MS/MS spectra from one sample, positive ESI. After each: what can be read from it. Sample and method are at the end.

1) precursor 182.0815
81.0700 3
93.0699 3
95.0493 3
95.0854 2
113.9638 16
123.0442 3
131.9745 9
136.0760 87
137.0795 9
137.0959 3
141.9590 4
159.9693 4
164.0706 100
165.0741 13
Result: Likely formula C9H11NO3 ([M+H]+, ion C9H12NO3+). Estimated probability 0.90. Observed at 2.7 min.
Peak assignments: m/z 136.0760 C8H10NO+ (loss of CH2O2); m/z 164.0706 C9H10NO2+ (loss of H2O)

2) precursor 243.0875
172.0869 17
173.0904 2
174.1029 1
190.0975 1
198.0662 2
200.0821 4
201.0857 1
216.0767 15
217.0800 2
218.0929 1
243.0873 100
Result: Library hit: lumichrome; C12H10N4O2; [M+H]+; Cc1cc2nc3[nH]c(=O)[nH]c(=O)c3nc2cc1C. Observed at 2.8 min.
Peak assignments: m/z 172.0869 C10H10N3+ (loss of C2HNO2); m/z 198.0662 C11H8N3O+ (loss of CH3NO); m/z 200.0821 C11H10N3O+ (loss of HNCO); m/z 216.0767 C11H10N3O2+ (loss of HCN); m/z 243.0873 C12H11N4O2+ precursor

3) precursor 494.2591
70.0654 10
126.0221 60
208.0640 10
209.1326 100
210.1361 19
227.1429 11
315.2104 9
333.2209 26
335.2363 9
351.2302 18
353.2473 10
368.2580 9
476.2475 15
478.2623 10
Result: Composition C26H40NO6S+; not identified further. Likely class: Steroids and steroid derivatives. Estimated probability 0.97. Observed at 2.9 min.
Peak assignments: m/z 70.0654 C4H8N+; m/z 126.0221 C2H8NO3S+; m/z 208.0640 C7H14NO4S+; m/z 209.1326 C16H17+; m/z 227.1429 C16H19O+; m/z 315.2104 C24H27+; m/z 333.2209 C24H29O+; m/z 335.2363 C24H31O+; m/z 351.2302 C24H31O2+; m/z 353.2473 C24H33O2+; m/z 368.2580 C24H34NO2+; m/z 476.2475 C26H38NO5S+ (loss of H2O)

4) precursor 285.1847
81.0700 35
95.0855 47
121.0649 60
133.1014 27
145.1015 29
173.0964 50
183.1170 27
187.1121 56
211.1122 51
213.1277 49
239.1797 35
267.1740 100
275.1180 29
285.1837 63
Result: Precursor ion composition C19H25O2+; no structure assigned. Observed at 2.9 min.
Peak assignments: m/z 81.0700 C6H9+; m/z 95.0855 C7H11+; m/z 121.0649 C8H9O+; m/z 133.1014 C10H13+; m/z 145.1015 C11H13+; m/z 173.0964 C12H13O+; m/z 183.1170 C14H15+; m/z 187.1121 C13H15O+ (loss of C6H10O); m/z 211.1122 C15H15O+ (loss of C4H10O); m/z 213.1277 C15H17O+ (loss of C4H8O); m/z 239.1797 C18H23+ (loss of CH2O2); m/z 267.1740 C19H23O+ (loss of H2O); m/z 285.1837 C19H25O2+ precursor

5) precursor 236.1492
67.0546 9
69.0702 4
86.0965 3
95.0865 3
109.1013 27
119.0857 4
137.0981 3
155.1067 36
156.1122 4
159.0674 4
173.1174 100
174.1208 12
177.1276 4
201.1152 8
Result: Likely formula C10H18O5 ([M+NH4]+, ion C10H22NO5+). Estimated probability 0.97. Observed at 2.6 min.
Peak assignments: m/z 67.0546 C5H7+; m/z 69.0702 C5H9+; m/z 109.1013 C8H13+; m/z 155.1067 C9H15O2+ (loss of CH7NO3); m/z 173.1174 C9H17O3+ (loss of CH5NO2)
Structure candidates for C10H18O5 [M+NH4]+, most likely first: 2-Hydroxydecanedioic acid, O=C(O)CCCCCCCC(O)C(=O)O 0.24; not listed 0.76

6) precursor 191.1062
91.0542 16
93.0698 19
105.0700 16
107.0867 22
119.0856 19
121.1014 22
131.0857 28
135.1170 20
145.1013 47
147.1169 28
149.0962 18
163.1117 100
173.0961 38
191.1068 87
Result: Composition C12H15O2+; not identified further. Estimated probability 1.00. Observed at 3.0 min.
Peak assignments: m/z 91.0542 C7H7+; m/z 93.0698 C7H9+ (loss of C5H6O2); m/z 105.0700 C8H9+ (loss of C4H6O2); m/z 107.0867 C8H11+ (loss of C4H4O2); m/z 119.0856 C9H11+ (loss of C3H4O2); m/z 131.0857 C10H11+ (loss of C2H4O2); m/z 135.1170 C10H15+ (loss of C2O2); m/z 145.1013 C11H13+ (loss of CH2O2); m/z 147.1169 C11H15+ (loss of CO2); m/z 149.0962 C10H13O+ (loss of C2H2O); m/z 163.1117 C11H15O+ (loss of CO); m/z 173.0961 C12H13O+ (loss of H2O); m/z 191.1068 C12H15O2+ precursor

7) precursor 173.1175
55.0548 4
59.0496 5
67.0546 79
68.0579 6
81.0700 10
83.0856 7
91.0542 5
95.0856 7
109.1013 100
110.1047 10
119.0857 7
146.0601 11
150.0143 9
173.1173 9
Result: Composition C9H17O3+; not identified further. May be an in-source fragment. Estimated probability 1.00. Observed at 2.6 min.
Peak assignments: m/z 55.0548 C4H7+; m/z 59.0496 C3H7O+; m/z 67.0546 C5H7+; m/z 81.0700 C6H9+ (loss of C3H8O3); m/z 83.0856 C6H11+ (loss of C3H6O3); m/z 91.0542 C7H7+ (loss of C2H10O3); m/z 95.0856 C7H11+ (loss of C2H6O3); m/z 109.1013 C8H13+ (loss of CH2O2 + H2O); m/z 119.0857 C9H11+ (loss of 3 H2O); m/z 173.1173 C9H17O3+ precursor

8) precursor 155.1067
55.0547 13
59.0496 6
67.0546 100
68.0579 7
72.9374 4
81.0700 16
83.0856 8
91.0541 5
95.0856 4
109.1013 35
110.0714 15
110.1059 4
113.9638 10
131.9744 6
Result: Composition C9H15O2+; not identified further. May be an in-source fragment. Estimated probability 1.00. Observed at 2.5 min.
Peak assignments: m/z 55.0547 C4H7+; m/z 59.0496 C3H7O+ (loss of C6H8O); m/z 67.0546 C5H7+ (loss of C4H8O2); m/z 81.0700 C6H9+ (loss of C3H6O2); m/z 83.0856 C6H11+ (loss of C3H4O2); m/z 91.0541 C7H7+ (loss of C2H8O2); m/z 95.0856 C7H11+ (loss of C2H4O2); m/z 109.1013 C8H13+ (loss of CH2O2)

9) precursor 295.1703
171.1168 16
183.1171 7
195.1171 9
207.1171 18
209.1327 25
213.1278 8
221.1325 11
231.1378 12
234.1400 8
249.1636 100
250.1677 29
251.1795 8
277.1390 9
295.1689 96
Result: Composition C20H23O2+; not identified further. Estimated probability 0.98. Observed at 2.4 min.
Peak assignments: m/z 171.1168 C13H15+; m/z 183.1171 C14H15+; m/z 195.1171 C15H15+; m/z 207.1171 C16H15+ (loss of C4H8O2); m/z 209.1327 C16H17+ (loss of C4H6O2); m/z 213.1278 C15H17O+ (loss of C5H6O); m/z 221.1325 C17H17+ (loss of C3H6O2); m/z 231.1378 C15H19O2+ (loss of C5H4); m/z 249.1636 C19H21+ (loss of CH2O2); m/z 251.1795 C19H23+ (loss of CO2); m/z 295.1689 C20H23O2+ precursor
Structure candidates for C20H22O2 [M+H]+, most likely first: C=C(C)c1ccc2c(c1)CCC1C3=C(CCC21C)C(=O)OC3 0.24; MF-EA-705alpha, C=CC=Cc1cc(C)ccc1C(C)=CC=CC=CCC(=O)O 0.04; not listed 0.72

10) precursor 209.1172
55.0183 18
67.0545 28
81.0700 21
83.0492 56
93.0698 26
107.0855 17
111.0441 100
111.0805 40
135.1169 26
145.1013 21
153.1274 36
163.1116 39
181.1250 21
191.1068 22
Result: Composition C12H17O3+; not identified further. May be an in-source fragment. Estimated probability 1.00. Observed at 3.1 min.
Peak assignments: m/z 55.0183 C3H3O+; m/z 67.0545 C5H7+; m/z 81.0700 C6H9+; m/z 83.0492 C5H7O+; m/z 93.0698 C7H9+; m/z 107.0855 C8H11+; m/z 111.0441 C6H7O2+ (loss of C6H10O); m/z 111.0805 C7H11O+ (loss of C5H6O2); m/z 135.1169 C10H15+ (loss of C2H2O3); m/z 145.1013 C11H13+ (loss of CH2O2 + H2O); m/z 153.1274 C10H17O+ (loss of C2O2); m/z 163.1116 C11H15O+ (loss of CH2O2); m/z 191.1068 C12H15O2+ (loss of H2O)

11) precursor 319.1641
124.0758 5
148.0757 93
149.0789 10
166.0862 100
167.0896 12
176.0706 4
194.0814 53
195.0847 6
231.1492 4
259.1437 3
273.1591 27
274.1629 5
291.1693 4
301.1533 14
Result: Likely formula C17H22N2O4 ([M+H]+, ion C17H23N2O4+). Estimated probability 0.96. Observed at 3.0 min.
Peak assignments: m/z 124.0758 C7H10NO+; m/z 148.0757 C9H10NO+; m/z 166.0862 C9H12NO2+; m/z 194.0814 C10H12NO3+; m/z 231.1492 C14H19N2O+ (loss of C3H4O3); m/z 273.1591 C16H21N2O2+ (loss of CH2O2); m/z 291.1693 C16H23N2O3+ (loss of CO); m/z 301.1533 C17H21N2O3+ (loss of H2O)

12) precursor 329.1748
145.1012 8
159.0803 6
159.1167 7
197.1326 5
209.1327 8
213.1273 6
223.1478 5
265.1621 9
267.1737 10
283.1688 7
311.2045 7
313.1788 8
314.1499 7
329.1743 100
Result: Composition C20H25O4+; not identified further. Estimated probability 0.99. Observed at 2.9 min.
Peak assignments: m/z 145.1012 C11H13+; m/z 159.0803 C11H11O+; m/z 159.1167 C12H15+; m/z 197.1326 C15H17+; m/z 209.1327 C16H17+; m/z 213.1273 C15H17O+; m/z 223.1478 C17H19+; m/z 267.1737 C19H23O+ (loss of CH2O3); m/z 283.1688 C19H23O2+ (loss of CH2O2); m/z 329.1743 C20H25O4+ precursor

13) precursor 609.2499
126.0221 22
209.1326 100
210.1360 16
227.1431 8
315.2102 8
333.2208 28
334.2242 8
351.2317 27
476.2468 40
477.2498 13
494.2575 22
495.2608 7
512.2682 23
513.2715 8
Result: Likely formula C26H41NO10S2 ([M+NH4]+, ion C26H45N2O10S2+). Likely class: Steroids and steroid derivatives. Estimated probability 0.93. Observed at 2.8 min.
Peak assignments: m/z 126.0221 C2H8NO3S+; m/z 227.1431 C16H19O+; m/z 494.2575 C23H44NO6S2+; m/z 512.2682 C26H42NO7S+ (loss of H3NO3S)

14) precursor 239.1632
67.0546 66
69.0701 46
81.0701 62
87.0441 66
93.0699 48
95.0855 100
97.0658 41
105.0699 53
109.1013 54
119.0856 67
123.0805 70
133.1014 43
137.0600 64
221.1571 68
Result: Composition C14H23O3+; not identified further. Estimated probability 1.00. Observed at 3.0 min.
Peak assignments: m/z 67.0546 C5H7+; m/z 69.0701 C5H9+; m/z 81.0701 C6H9+; m/z 87.0441 C4H7O2+; m/z 93.0699 C7H9+; m/z 95.0855 C7H11+; m/z 97.0658 C6H9O+; m/z 105.0699 C8H9+; m/z 109.1013 C8H13+; m/z 119.0856 C9H11+; m/z 123.0805 C8H11O+; m/z 133.1014 C10H13+; m/z 137.0600 C8H9O2+

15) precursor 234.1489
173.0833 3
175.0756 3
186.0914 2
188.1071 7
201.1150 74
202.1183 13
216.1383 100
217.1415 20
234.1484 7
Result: Composition C14H20NO2+; not identified further. Estimated probability 1.00. Observed at 2.7 min.
Peak assignments: m/z 188.1071 C12H14NO+ (loss of C2H6O); m/z 216.1383 C14H18NO+ (loss of H2O); m/z 234.1484 C14H20NO2+ precursor

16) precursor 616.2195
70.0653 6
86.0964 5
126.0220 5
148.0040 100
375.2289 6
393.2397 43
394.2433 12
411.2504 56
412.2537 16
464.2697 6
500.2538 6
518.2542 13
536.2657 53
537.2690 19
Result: Likely formula C26H43NO10S2 ([M+Na]+, ion C26H43NNaO10S2+). Likely class: Steroids and steroid derivatives. Estimated probability 0.98. Observed at 2.9 min.
Peak assignments: m/z 70.0653 C4H8N+; m/z 86.0964 C5H12N+; m/z 126.0220 C2H8NO3S+; m/z 411.2504 C24H36NaO4+; m/z 464.2697 C22H42NO7S+; m/z 518.2542 C26H41NNaO6S+ (loss of H2O4S); m/z 536.2657 C26H43NNaO7S+ (loss of SO3)
Structure candidates for C26H43NO10S2 [M+Na]+, most likely first: CC(CCC(=O)NCCS(=O)(=O)O)C1CCC2C3C(=O)CC4CC(OS(=O)(=O)O)CCC4(C)C3CC(O)C12C (in silico) 0.07; CC(CCC(=O)NCCS(=O)(=O)O)C1CCC2C3C(OS(=O)(=O)O)CC4CC(=O)CCC4(C)C3CC(O)C12C (in silico) 0.04; not listed 0.89

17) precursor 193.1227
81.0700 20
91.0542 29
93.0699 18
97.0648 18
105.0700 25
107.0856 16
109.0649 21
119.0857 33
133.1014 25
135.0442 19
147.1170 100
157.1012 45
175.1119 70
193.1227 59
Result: Composition C12H17O2+; not identified further. May be an in-source fragment. Estimated probability 1.00. Observed at 2.9 min.
Peak assignments: m/z 81.0700 C6H9+; m/z 91.0542 C7H7+; m/z 93.0699 C7H9+; m/z 97.0648 C6H9O+ (loss of C6H8O); m/z 105.0700 C8H9+ (loss of C4H8O2); m/z 107.0856 C8H11+ (loss of C4H6O2); m/z 109.0649 C7H9O+ (loss of C5H8O); m/z 119.0857 C9H11+ (loss of C3H6O2); m/z 133.1014 C10H13+ (loss of C2H4O2); m/z 135.0442 C8H7O2+ (loss of C4H10); m/z 147.1170 C11H15+ (loss of CH2O2); m/z 157.1012 C12H13+ (loss of 2 H2O); m/z 175.1119 C12H15O+ (loss of H2O); m/z 193.1227 C12H17O2+ precursor

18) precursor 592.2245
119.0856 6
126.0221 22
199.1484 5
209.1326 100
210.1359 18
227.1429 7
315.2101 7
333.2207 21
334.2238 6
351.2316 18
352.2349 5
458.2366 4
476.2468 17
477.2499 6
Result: Composition C26H42NO10S2+; not identified further. Estimated probability 0.90. Observed at 2.8 min.
Peak assignments: m/z 119.0856 C9H11+; m/z 126.0221 C2H8NO3S+; m/z 199.1484 C15H19+; m/z 209.1326 C16H17+; m/z 227.1429 C16H19O+; m/z 315.2101 C24H27+; m/z 333.2207 C24H29O+; m/z 351.2316 C24H31O2+

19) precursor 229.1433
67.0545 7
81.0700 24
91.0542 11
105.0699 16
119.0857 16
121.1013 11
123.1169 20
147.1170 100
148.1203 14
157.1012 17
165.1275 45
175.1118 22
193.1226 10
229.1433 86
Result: Composition C12H21O4+; not identified further. Estimated probability 1.00. Observed at 2.9 min.
Peak assignments: m/z 67.0545 C5H7+; m/z 81.0700 C6H9+; m/z 91.0542 C7H7+; m/z 105.0699 C8H9+; m/z 119.0857 C9H11+; m/z 123.1169 C9H15+; m/z 147.1170 C11H15+ (loss of CH6O4); m/z 157.1012 C12H13+ (loss of H8O4); m/z 165.1275 C11H17O+ (loss of CH2O2 + H2O); m/z 175.1118 C12H15O+ (loss of 3 H2O); m/z 193.1226 C12H17O2+ (loss of 2 H2O); m/z 229.1433 C12H21O4+ precursor

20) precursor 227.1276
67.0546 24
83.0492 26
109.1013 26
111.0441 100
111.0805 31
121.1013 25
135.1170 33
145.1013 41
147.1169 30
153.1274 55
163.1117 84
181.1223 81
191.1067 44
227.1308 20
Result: Composition C12H19O4+; not identified further. May be an in-source fragment. Estimated probability 1.00. Observed at 3.0 min.
Peak assignments: m/z 67.0546 C5H7+; m/z 83.0492 C5H7O+; m/z 109.1013 C8H13+; m/z 111.0441 C6H7O2+; m/z 111.0805 C7H11O+; m/z 135.1170 C10H15+ (loss of C2H4O4); m/z 145.1013 C11H13+ (loss of CH6O4); m/z 147.1169 C11H15+ (loss of CH4O4); m/z 153.1274 C10H17O+ (loss of C2H2O3); m/z 163.1117 C11H15O+ (loss of CH2O2 + H2O); m/z 181.1223 C11H17O2+ (loss of CH2O2); m/z 191.1067 C12H15O2+ (loss of 2 H2O)

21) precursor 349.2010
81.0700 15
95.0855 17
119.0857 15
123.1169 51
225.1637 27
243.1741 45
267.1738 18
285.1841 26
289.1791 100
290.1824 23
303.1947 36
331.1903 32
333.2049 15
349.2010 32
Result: The ion is best explained as C20H29O5+. Observed at 2.7 min.
Peak assignments: m/z 81.0700 C6H9+; m/z 95.0855 C7H11+; m/z 119.0857 C9H11+; m/z 123.1169 C9H15+; m/z 225.1637 C17H21+; m/z 243.1741 C17H23O+; m/z 267.1738 C19H23O+ (loss of CH6O4); m/z 285.1841 C19H25O2+ (loss of CH2O2 + H2O); m/z 289.1791 C18H25O3+ (loss of C2H4O2); m/z 303.1947 C19H27O3+ (loss of CH2O2); m/z 331.1903 C20H27O4+ (loss of H2O); m/z 349.2010 C20H29O5+ precursor

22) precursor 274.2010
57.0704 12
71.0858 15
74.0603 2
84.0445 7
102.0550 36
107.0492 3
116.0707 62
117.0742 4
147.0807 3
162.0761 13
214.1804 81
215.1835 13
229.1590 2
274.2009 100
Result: Likely formula C14H27NO4 ([M+H]+, ion C14H28NO4+). Likely class: Carboxylic acids and derivatives. Estimated probability 0.89. Observed at 2.7 min.
Peak assignments: m/z 57.0704 C4H9+; m/z 71.0858 C5H11+; m/z 84.0445 C4H6NO+; m/z 102.0550 C4H8NO2+; m/z 116.0707 C5H10NO2+; m/z 162.0761 C6H12NO4+; m/z 214.1804 C12H24NO2+ (loss of C2H4O2); m/z 274.2009 C14H28NO4+ precursor

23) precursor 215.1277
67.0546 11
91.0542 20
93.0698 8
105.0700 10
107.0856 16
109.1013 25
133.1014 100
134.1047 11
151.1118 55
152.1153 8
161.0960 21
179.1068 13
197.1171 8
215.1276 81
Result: Composition C11H19O4+; not identified further. Estimated probability 1.00. Observed at 2.5 min.
Peak assignments: m/z 67.0546 C5H7+; m/z 91.0542 C7H7+; m/z 93.0698 C7H9+; m/z 105.0700 C8H9+; m/z 107.0856 C8H11+; m/z 109.1013 C8H13+; m/z 133.1014 C10H13+ (loss of CH6O4); m/z 151.1118 C10H15O+ (loss of CH2O2 + H2O); m/z 161.0960 C11H13O+ (loss of 3 H2O); m/z 179.1068 C11H15O2+ (loss of 2 H2O); m/z 197.1171 C11H17O3+ (loss of H2O); m/z 215.1276 C11H19O4+ precursor

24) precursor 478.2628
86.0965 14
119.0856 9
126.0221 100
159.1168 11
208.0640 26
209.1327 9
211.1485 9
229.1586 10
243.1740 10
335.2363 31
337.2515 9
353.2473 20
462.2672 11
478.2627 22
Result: Composition C26H40NO5S+; not identified further. Likely class: Steroids and steroid derivatives. May be an in-source fragment. Estimated probability 0.99. Observed at 2.9 min.
Peak assignments: m/z 86.0965 C5H12N+; m/z 119.0856 C9H11+; m/z 126.0221 C2H8NO3S+; m/z 159.1168 C12H15+; m/z 208.0640 C7H14NO4S+; m/z 209.1327 C16H17+; m/z 211.1485 C16H19+; m/z 229.1586 C16H21O+; m/z 243.1740 C17H23O+; m/z 335.2363 C24H31O+; m/z 337.2515 C24H33O+; m/z 353.2473 C24H33O2+; m/z 478.2627 C26H40NO5S+ precursor

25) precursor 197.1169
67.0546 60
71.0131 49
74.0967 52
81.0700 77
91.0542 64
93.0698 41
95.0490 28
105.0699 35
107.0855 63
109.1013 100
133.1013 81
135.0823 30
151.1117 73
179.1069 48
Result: Composition C11H17O3+; not identified further. Estimated probability 0.99. Observed at 2.7 min.
Peak assignments: m/z 67.0546 C5H7+; m/z 71.0131 C3H3O2+; m/z 81.0700 C6H9+; m/z 91.0542 C7H7+; m/z 93.0698 C7H9+; m/z 95.0490 C6H7O+; m/z 105.0699 C8H9+ (loss of C3H8O3); m/z 107.0855 C8H11+ (loss of C3H6O3); m/z 109.1013 C8H13+ (loss of C3H4O3); m/z 133.1013 C10H13+ (loss of CH2O2 + H2O); m/z 151.1117 C10H15O+ (loss of CH2O2); m/z 179.1069 C11H15O2+ (loss of H2O)

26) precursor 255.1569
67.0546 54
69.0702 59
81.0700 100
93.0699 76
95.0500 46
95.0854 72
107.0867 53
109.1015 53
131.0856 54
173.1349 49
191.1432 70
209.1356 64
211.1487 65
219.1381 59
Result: Composition C14H23O4+; not identified further. Estimated probability 1.00. Observed at 3.0 min.
Peak assignments: m/z 67.0546 C5H7+; m/z 69.0702 C5H9+; m/z 81.0700 C6H9+; m/z 93.0699 C7H9+; m/z 95.0500 C6H7O+; m/z 95.0854 C7H11+; m/z 107.0867 C8H11+; m/z 109.1015 C8H13+; m/z 131.0856 C10H11+; m/z 191.1432 C13H19O+ (loss of CH2O2 + H2O); m/z 219.1381 C14H19O2+ (loss of 2 H2O)

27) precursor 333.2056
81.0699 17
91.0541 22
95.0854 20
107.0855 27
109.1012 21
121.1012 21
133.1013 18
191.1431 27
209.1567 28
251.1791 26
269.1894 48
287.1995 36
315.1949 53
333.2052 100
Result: Likely formula C20H28O4 ([M+H]+, ion C20H29O4+). Estimated probability 0.92. Observed at 2.9 min.
Peak assignments: m/z 81.0699 C6H9+; m/z 91.0541 C7H7+; m/z 95.0854 C7H11+; m/z 107.0855 C8H11+; m/z 109.1012 C8H13+; m/z 133.1013 C10H13+; m/z 191.1431 C13H19O+; m/z 251.1791 C19H23+ (loss of CH6O4); m/z 269.1894 C19H25O+ (loss of CH2O2 + H2O); m/z 287.1995 C19H27O2+ (loss of CH2O2); m/z 315.1949 C20H27O3+ (loss of H2O); m/z 333.2052 C20H29O4+ precursor

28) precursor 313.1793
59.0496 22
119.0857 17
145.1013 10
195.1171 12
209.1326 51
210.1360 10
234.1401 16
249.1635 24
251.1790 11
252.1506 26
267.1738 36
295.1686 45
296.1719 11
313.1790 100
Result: Level 4: C20H25O3+. Observed at 2.4 min.
Peak assignments: m/z 59.0496 C3H7O+; m/z 119.0857 C9H11+; m/z 145.1013 C11H13+; m/z 195.1171 C15H15+; m/z 209.1326 C16H17+; m/z 249.1635 C19H21+ (loss of CH2O2 + H2O); m/z 251.1790 C19H23+ (loss of CH2O3); m/z 267.1738 C19H23O+ (loss of CH2O2); m/z 295.1686 C20H23O2+ (loss of H2O); m/z 313.1790 C20H25O3+ precursor

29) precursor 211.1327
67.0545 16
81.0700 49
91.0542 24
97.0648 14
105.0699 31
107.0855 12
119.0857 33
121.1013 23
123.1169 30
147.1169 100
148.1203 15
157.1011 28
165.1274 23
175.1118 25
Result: Composition C12H19O3+; not identified further. May be an in-source fragment. Estimated probability 1.00. Observed at 2.9 min.
Peak assignments: m/z 67.0545 C5H7+; m/z 81.0700 C6H9+; m/z 91.0542 C7H7+; m/z 97.0648 C6H9O+; m/z 105.0699 C8H9+; m/z 107.0855 C8H11+; m/z 119.0857 C9H11+ (loss of C3H8O3); m/z 123.1169 C9H15+ (loss of C3H4O3); m/z 147.1169 C11H15+ (loss of CH2O2 + H2O); m/z 157.1011 C12H13+ (loss of 3 H2O); m/z 165.1274 C11H17O+ (loss of CH2O2); m/z 175.1118 C12H15O+ (loss of 2 H2O)

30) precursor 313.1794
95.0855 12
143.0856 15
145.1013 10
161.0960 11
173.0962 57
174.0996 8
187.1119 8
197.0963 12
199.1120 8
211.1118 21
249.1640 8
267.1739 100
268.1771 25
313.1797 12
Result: Composition C20H25O3+; not identified further. Estimated probability 1.00. Observed at 2.8 min.
Peak assignments: m/z 95.0855 C7H11+; m/z 143.0856 C11H11+; m/z 145.1013 C11H13+; m/z 161.0960 C11H13O+; m/z 173.0962 C12H13O+; m/z 187.1119 C13H15O+; m/z 197.0963 C14H13O+; m/z 199.1120 C14H15O+; m/z 211.1118 C15H15O+; m/z 249.1640 C19H21+ (loss of CH2O2 + H2O); m/z 267.1739 C19H23O+ (loss of CH2O2); m/z 313.1797 C20H25O3+ precursor

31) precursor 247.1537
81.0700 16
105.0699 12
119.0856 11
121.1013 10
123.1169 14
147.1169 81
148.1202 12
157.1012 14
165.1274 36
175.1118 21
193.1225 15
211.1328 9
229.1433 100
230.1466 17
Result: Likely formula C12H22O5 ([M+H]+, ion C12H23O5+). Estimated probability 0.99. Observed at 2.9 min.
Peak assignments: m/z 81.0700 C6H9+; m/z 105.0699 C8H9+; m/z 119.0856 C9H11+; m/z 123.1169 C9H15+; m/z 147.1169 C11H15+; m/z 157.1012 C12H13+ (loss of H10O5); m/z 165.1274 C11H17O+ (loss of CH6O4); m/z 175.1118 C12H15O+ (loss of H8O4); m/z 193.1225 C12H17O2+ (loss of 3 H2O); m/z 211.1328 C12H19O3+ (loss of 2 H2O); m/z 229.1433 C12H21O4+ (loss of H2O)
Structure candidates for C12H22O5 [M+H]+, most likely first: 3-hydroxydodecanedioic acid, O=C(O)CCCCCCCCC(O)CC(=O)O 0.43; 6-hydroxydodecanedioic acid, O=C(O)CCCCCC(O)CCCCC(=O)O 0.08; 5-hydroxydodecanedioic acid, O=C(O)CCCCCCC(O)CCCC(=O)O 0.05; not listed 0.44

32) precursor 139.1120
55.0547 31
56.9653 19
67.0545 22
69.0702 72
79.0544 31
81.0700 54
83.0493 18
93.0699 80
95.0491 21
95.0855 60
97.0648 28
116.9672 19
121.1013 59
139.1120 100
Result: Composition C9H15O+; not identified further. Estimated probability 1.00. Observed at 2.9 min.
Peak assignments: m/z 55.0547 C4H7+ (loss of C5H8O); m/z 67.0545 C5H7+ (loss of C4H8O); m/z 69.0702 C5H9+ (loss of C4H6O); m/z 79.0544 C6H7+ (loss of C3H8O); m/z 81.0700 C6H9+ (loss of C3H6O); m/z 83.0493 C5H7O+ (loss of C4H8); m/z 93.0699 C7H9+ (loss of C2H6O); m/z 95.0491 C6H7O+ (loss of C3H8); m/z 95.0855 C7H11+ (loss of C2H4O); m/z 97.0648 C6H9O+ (loss of C3H6); m/z 139.1120 C9H15O+ precursor

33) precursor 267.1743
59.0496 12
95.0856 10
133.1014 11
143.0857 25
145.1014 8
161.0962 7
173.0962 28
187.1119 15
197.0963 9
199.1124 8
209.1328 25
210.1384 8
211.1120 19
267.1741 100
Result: Composition C19H23O+; not identified further. Estimated probability 0.99. Observed at 2.8 min.
Peak assignments: m/z 59.0496 C3H7O+; m/z 95.0856 C7H11+; m/z 133.1014 C10H13+; m/z 143.0857 C11H11+; m/z 145.1014 C11H13+; m/z 161.0962 C11H13O+; m/z 173.0962 C12H13O+ (loss of C7H10); m/z 187.1119 C13H15O+ (loss of C6H8); m/z 197.0963 C14H13O+ (loss of C5H10); m/z 199.1124 C14H15O+ (loss of C5H8); m/z 209.1328 C16H17+ (loss of C3H6O); m/z 211.1120 C15H15O+ (loss of C4H8); m/z 267.1741 C19H23O+ precursor

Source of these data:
Source: Mus musculus
MS platform: Q-Exactive
Preparation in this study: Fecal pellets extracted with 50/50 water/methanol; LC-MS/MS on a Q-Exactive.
Genotype: LDLR knockout
Material: feces
Dose: 4 weeks
Setting: In chamber
Treatment: intermittent hypoxia (IHH)
Latitude and longitude as deposited: 32.84 N, 117.26 W
Extract: 50/50 water/methanol
Medium: high-fat diet
Time: collection 5
Cage: 9
Dataset: Mouse Fecal Metabolites
Tags: Mouse, Fecal, Feces
